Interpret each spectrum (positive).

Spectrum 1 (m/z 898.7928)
898.7842   100 C57H104NO6+ precursor / 577.5192   73 C37H69O4+ / 625.5203   22 C41H69O4+ / 599.5046   17 C39H67O4+ / 881.7615   15 C57H101O6+ loss of NH3 / 287.2374   6 C20H31O+ / 575.5043   5 C37H67O4+ / 339.2905   4 C21H39O3+ / 313.2744   4 C19H37O3+ / 269.2266   3 C20H29+
Assignment: The ion is C57H104NO6+. Likely class: Glycerolipids. Confidence 1.00. Retention 10.4 min.

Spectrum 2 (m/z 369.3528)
369.3531   100 C27H45+ precursor / 161.1324   14 C12H17+ / 147.1168   13 C11H15+ / 135.1167   7 C10H15+ / 175.1480   6 C13H19+ loss of C14H26 / 149.1324   5 C11H17+ / 243.2107   5 C18H27+ loss of C9H18 / 215.1796   4 C16H23+ loss of C11H22 / 189.1632   4 C14H21+ loss of C13H24 / 133.1008   4 C10H13+
Assignment: The ion is C27H45+. Likely class: Steroids and steroid derivatives. Confidence 1.00. Retention 10.8 min.

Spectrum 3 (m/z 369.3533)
369.3524   100 C27H45+ precursor / 161.1330   18 C12H17+ / 147.1170   16 C11H15+ / 135.1171   10 C10H15+ / 175.1483   8 C13H19+ loss of C14H26 / 149.1326   7 C11H17+ / 243.2115   6 C18H27+ loss of C9H18 / 215.1798   6 C16H23+ loss of C11H22 / 259.2428   5 C19H31+ loss of C8H14 / 95.0864   5 C7H11+
Assignment: The ion is C27H45+. Likely class: Steroids and steroid derivatives. Confidence 1.00. Retention 11.1 min.

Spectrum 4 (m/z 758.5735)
758.5709   100 C42H81NO8P+ precursor / 184.0728   28 C5H15NO4P+ / 369.3516   19 C27H45+ / 746.6774   8 / 661.5851   3 / 746.6134   1
Assignment: Level 3: PC 34:2 | C42H80NO8P | [M+H]+. Sum composition; the individual chains are not resolved. Retention 11.2 min.

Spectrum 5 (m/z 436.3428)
149.0232   100 C8H5O3+ / 436.3401   63 C26H46NO4+ precursor / 391.2842   51 C24H39O4+ loss of C2H7N / 167.0314   15 / 261.1485   13 / 419.3122   12 / 279.1676   9 / 57.0741   6 / 71.0850   5 C5H11+ / 102.1270   4
Assignment: Ion C26H46NO4+, likely [M+NH4]+ of C26H42O4; structure open. Likely class: Benzene and substituted derivatives. Confidence 0.93. Retention 11.4 min.

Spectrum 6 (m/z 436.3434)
436.3416   100 C26H46NO4+ precursor / 149.0229   99 C8H5O3+ / 391.2859   88 C24H39O4+ loss of C2H7N / 167.0334   23 C8H7O4+ / 279.1592   13 C16H23O4+ loss of C10H23N / 419.3173   13 C26H43O4+ loss of NH3 / 71.0867   6 C5H11+ / 113.1330   6 C8H17+ / 261.1447   5 / 88.1122   5
Assignment: Ion C26H46NO4+, likely [M+NH4]+ of C26H42O4; structure open. Likely class: Benzene and substituted derivatives. Confidence 0.92. Retention 11.7 min.

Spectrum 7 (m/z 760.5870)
760.5851   100 C42H83NO8P+ precursor / 184.0727   27 C5H15NO4P+ / 616.1771   13 / 557.1631   3 / 676.2313   2 / 616.4671   1 C34H67NO6P+ loss of C8H16O2 / 185.0766   1
Assignment: Level 3: PC 34:1 | C42H82NO8P | [M+H]+. Retention 11.8 min.

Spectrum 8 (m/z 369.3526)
369.3523   100 C27H45+ precursor / 135.1160   7 C10H15+ / 147.1160   7 C11H15+ / 161.1328   6 C12H17+ / 149.1319   5 C11H17+ / 352.2429   5 / 311.1268   5 / 175.1469   4 / 133.1008   4 C10H13+ / 88.1126   4
Assignment: The ion is C27H45+. Likely class: Steroids and steroid derivatives. Confidence 0.99. Retention 13.6 min.

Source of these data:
Species: Mus musculus
Treatment: maternal Mediterranean high-fat diet, no BPA
Time: 10 months
Material: plasma
Dataset: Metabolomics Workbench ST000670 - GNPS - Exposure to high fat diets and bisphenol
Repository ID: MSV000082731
